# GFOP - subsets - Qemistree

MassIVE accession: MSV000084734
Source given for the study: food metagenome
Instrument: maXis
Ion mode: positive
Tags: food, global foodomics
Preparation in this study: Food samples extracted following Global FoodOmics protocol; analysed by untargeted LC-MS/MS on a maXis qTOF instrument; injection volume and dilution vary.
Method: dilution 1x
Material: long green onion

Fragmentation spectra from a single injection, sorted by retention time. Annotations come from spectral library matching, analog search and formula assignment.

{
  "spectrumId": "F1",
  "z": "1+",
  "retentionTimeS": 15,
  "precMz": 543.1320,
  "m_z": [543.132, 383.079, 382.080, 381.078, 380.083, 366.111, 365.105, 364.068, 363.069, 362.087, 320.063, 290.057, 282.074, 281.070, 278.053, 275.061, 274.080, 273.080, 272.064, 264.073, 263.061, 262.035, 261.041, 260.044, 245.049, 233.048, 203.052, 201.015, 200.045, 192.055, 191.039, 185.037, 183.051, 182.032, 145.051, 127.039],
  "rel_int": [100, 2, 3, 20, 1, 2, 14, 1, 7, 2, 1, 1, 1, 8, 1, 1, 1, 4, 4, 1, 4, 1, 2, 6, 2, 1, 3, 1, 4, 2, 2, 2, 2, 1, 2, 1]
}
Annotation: The ion is C21H28NaO15+. Confidence 0.97.
Annotated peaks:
- 127.039: C6H7O3+
- 145.051: C6H9O4+
- 183.051: C5H11O7+
- 200.045: C10H9NaO3+•
- 203.052: C6H12NaO6+
- 263.061: C6H15O11+
- 275.061: C7H15O11+
- 363.069: C15H16NaO9+
- 365.105: C12H22NaO11+
- 381.078: C15H18NaO10+
- 383.079: C11H20NaO13+
- 543.132: C21H28NaO15+ (precursor)

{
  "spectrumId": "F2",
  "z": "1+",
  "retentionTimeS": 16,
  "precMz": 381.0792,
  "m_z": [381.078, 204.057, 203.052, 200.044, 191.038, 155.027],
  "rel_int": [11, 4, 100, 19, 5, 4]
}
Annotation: The ion is C15H18NaO10+. May be an in-source fragment. Confidence 0.94.
Annotated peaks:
- 203.052: C6H12NaO6+
- 381.078: C15H18NaO10+ (precursor)

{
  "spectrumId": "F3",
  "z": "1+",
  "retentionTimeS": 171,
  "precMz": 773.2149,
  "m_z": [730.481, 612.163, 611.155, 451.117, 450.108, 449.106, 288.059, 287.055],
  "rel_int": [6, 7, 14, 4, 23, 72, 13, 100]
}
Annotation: The ion is C33H41O21+. Class: Flavonoids. Confidence 1.00.
Annotated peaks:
- 287.055: C15H11O6+
- 449.106: C21H21O11+

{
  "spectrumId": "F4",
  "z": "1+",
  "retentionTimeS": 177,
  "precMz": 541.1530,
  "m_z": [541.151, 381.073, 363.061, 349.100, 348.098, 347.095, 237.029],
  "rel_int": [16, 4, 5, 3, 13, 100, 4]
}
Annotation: Likely formula C22H30O14 ([M+Na]+, ion C22H30NaO14+). Confidence 0.98.
Annotated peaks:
- 347.095: C12H20NaO10+
- 541.151: C22H30NaO14+ (precursor)

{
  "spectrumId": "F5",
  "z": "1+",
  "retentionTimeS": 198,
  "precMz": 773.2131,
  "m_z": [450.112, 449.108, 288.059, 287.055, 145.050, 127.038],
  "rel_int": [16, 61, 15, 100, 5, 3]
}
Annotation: The ion is C33H41O21+. Class: Flavonoids. Confidence 1.00.
Annotated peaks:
- 145.050: C6H9O4+
- 287.055: C15H11O6+
- 449.108: C21H21O11+

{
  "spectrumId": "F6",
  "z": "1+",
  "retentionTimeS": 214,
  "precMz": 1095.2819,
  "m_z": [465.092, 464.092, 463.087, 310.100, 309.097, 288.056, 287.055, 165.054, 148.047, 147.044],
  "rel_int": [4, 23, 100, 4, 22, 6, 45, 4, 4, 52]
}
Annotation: The ion is C48H55O29+. Class: Flavonoids. Confidence 0.97.
Annotated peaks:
- 147.044: C9H7O2+
- 165.054: C9H9O3+
- 287.055: C15H11O6+
- 309.097: C15H17O7+
- 463.087: C21H19O12+

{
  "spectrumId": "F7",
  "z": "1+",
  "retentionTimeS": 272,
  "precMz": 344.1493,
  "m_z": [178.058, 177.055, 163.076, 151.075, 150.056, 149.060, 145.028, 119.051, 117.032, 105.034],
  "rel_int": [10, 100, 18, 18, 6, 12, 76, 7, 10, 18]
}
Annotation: Neutral formula C19H21NO5 ([M+H]+); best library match n-feruloyl-3-methoxytyramine, SMILES COc1cc(C=CC(O)=NCCc2ccc(O)c(OC)c2)ccc1O. (Phenylpropanoids and polyketides > Cinnamic acids and derivatives).
Annotated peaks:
- 145.028: C9H5O2+
- 149.060: C9H9O2+
- 151.075: C9H11O2+
- 177.055: C10H9O3+

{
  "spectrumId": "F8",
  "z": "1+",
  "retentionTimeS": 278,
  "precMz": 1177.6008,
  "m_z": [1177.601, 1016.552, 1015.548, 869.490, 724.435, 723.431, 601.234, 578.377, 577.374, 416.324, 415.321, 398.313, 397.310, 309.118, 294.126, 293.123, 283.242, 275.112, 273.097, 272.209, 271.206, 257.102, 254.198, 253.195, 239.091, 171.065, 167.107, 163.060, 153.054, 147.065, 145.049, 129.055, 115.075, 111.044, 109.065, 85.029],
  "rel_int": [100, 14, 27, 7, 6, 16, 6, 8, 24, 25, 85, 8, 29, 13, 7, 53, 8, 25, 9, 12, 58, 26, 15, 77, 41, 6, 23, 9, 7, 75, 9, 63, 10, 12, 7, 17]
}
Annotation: The ion is C57H93O25+. Confidence 0.99.
Ranked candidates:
- CC1=C(CCC(C)COC2OC(CO)C(O)C(O)C2O)OC2CC3C4CC=C5CC(OC6OC(CO)C(OC7OC(C)C(OC8OC(C)C(O)C(O)C8O)C(O)C7O)C(O)C6OC6OC(C)C(O)C(O)C6O)CCC5(C)C4CCC3(C)C12 as [M+H]+ 30%
- CC1CCC2(OC1)OC1CC3C4CC=C5CC(OC6OC(CO)C(OC7OC(C)C(OC8OC(C)C(O)C(O)C8OC8OC(CO)C(O)C(O)C8O)C(O)C7O)C(O)C6OC6OC(C)C(O)C(O)C6O)CCC5(C)C4CCC3(C)C1C2C as [M+H]+ 16%
- Dichotomin, CC(CCC1(O)OC2CC3C4CC=C5CC(OC6OC(CO)C(OC7OC(C)C(OC8OC(C)C(O)C(O)C8O)C(O)C7O)C(O)C6OC6OC(C)C(O)C(O)C6O)CCC5(C)C4CCC3(C)C2C1C)COC1OC(CO)C(O)C(O)C1O as [M+H-H2O]+ 5%
- something else 49%
Annotated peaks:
- 85.029: C4H5O2+
- 109.065: C7H9O+
- 111.044: C6H7O2+
- 115.075: C6H11O2+
- 129.055: C6H9O3+
- 145.049: C6H9O4+
- 147.065: C6H11O4+
- 153.054: C8H9O3+
- 163.060: C6H11O5+
- 167.107: C10H15O2+
- 171.065: C8H11O4+
- 239.091: C12H15O5+
- 253.195: C19H25+
- 257.102: C12H17O6+
- 271.206: C19H27O+
- 273.097: C12H17O7+
- 275.112: C12H19O7+
- 283.242: C21H31+
- 293.123: C12H21O8+
- 309.118: C12H21O9+
- 397.310: C27H41O2+
- 415.321: C27H43O3+
- 723.431: C39H63O12+
- 869.490: C45H73O16+
- 1015.548: C51H83O20+
- 1016.552: C51H84O20+•
- 1177.601: C57H93O25+ (precursor)

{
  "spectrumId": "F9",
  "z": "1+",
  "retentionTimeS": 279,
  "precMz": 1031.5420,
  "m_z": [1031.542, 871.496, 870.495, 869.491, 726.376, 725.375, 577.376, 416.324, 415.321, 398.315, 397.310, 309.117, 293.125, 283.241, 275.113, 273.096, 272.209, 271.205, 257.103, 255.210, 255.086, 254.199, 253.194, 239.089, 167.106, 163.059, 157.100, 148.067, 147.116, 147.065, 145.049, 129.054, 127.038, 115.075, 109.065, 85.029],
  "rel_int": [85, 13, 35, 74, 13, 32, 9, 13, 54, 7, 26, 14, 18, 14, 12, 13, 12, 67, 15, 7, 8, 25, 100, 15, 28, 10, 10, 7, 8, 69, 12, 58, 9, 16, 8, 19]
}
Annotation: The ion is C51H83O21+. Confidence 1.00.
Annotated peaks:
- 85.029: C4H5O2+
- 109.065: C7H9O+
- 115.075: C6H11O2+
- 129.054: C6H9O3+
- 147.065: C6H11O4+
- 147.116: C11H15+
- 167.106: C10H15O2+
- 253.194: C19H25+
- 255.086: C12H15O6+
- 255.210: C19H27+
- 257.103: C12H17O6+
- 271.205: C19H27O+
- 273.096: C12H17O7+
- 275.113: C12H19O7+
- 283.241: C21H31+
- 293.125: C12H21O8+
- 397.310: C27H41O2+
- 415.321: C27H43O3+
- 577.376: C33H53O8+
- 725.375: C37H57O14+
- 869.491: C45H73O16+
- 1031.542: C51H83O21+ (precursor)

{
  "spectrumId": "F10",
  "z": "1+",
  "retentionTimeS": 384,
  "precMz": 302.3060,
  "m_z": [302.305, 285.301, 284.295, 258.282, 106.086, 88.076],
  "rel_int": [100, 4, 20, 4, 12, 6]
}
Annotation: The ion is C18H40NO2+. Confidence 1.00.
Annotated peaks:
- 284.295: C18H38NO+ (loss of H2O)
- 302.305: C18H40NO2+ (precursor)

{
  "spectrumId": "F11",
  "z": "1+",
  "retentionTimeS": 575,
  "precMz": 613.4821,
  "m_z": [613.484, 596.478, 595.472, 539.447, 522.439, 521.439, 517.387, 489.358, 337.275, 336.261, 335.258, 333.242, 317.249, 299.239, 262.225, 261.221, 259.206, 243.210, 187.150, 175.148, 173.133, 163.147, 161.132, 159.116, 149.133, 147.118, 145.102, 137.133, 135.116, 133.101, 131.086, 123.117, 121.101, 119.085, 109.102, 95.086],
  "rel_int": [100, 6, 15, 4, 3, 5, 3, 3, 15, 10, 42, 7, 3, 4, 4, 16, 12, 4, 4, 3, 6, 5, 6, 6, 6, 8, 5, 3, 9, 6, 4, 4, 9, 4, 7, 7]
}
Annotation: The ion is C39H65O5+. Class: Glycerolipids. Confidence 1.00.
Annotated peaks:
- 95.086: C7H11+
- 109.102: C8H13+
- 119.085: C9H11+
- 121.101: C9H13+
- 123.117: C9H15+
- 131.086: C10H11+
- 133.101: C10H13+
- 135.116: C10H15+
- 137.133: C10H17+
- 145.102: C11H13+
- 147.118: C11H15+
- 149.133: C11H17+
- 159.116: C12H15+
- 161.132: C12H17+
- 173.133: C13H17+
- 175.148: C13H19+
- 259.206: C18H27O+
- 261.221: C18H29O+
- 299.239: C21H31O+
- 317.249: C21H33O2+
- 333.242: C21H33O3+
- 335.258: C21H35O3+
- 337.275: C21H37O3+
- 489.358: C30H49O5+
- 517.387: C32H53O5+ (loss of C7H12)
- 521.439: C36H57O2+ (loss of C3H8O3)
- 539.447: C36H59O3+ (loss of C3H6O2)
- 595.472: C39H63O4+ (loss of H2O)
- 613.484: C39H65O5+ (precursor)

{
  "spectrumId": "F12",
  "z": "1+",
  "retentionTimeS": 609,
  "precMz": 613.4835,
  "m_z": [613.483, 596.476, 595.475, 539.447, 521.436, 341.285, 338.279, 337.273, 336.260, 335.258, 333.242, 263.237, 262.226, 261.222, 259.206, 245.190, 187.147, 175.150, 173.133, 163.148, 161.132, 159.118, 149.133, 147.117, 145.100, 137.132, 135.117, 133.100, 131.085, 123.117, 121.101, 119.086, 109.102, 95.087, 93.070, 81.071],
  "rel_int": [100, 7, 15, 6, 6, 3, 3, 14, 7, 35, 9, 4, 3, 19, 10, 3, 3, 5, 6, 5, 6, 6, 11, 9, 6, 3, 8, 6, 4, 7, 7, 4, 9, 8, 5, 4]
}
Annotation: The ion is C39H65O5+. Class: Glycerolipids. Confidence 1.00.
Annotated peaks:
- 93.070: C7H9+
- 95.087: C7H11+
- 119.086: C9H11+
- 121.101: C9H13+
- 123.117: C9H15+
- 131.085: C10H11+
- 133.100: C10H13+
- 135.117: C10H15+
- 137.132: C10H17+
- 147.117: C11H15+
- 149.133: C11H17+
- 159.118: C12H15+
- 161.132: C12H17+
- 163.148: C12H19+
- 173.133: C13H17+
- 245.190: C17H25O+
- 259.206: C18H27O+
- 261.222: C18H29O+
- 263.237: C18H31O+
- 333.242: C21H33O3+
- 335.258: C21H35O3+
- 337.273: C21H37O3+
- 341.285: C24H37O+
- 521.436: C36H57O2+ (loss of C3H8O3)
- 539.447: C36H59O3+ (loss of C3H6O2)
- 595.475: C39H63O4+ (loss of H2O)
- 613.483: C39H65O5+ (precursor)
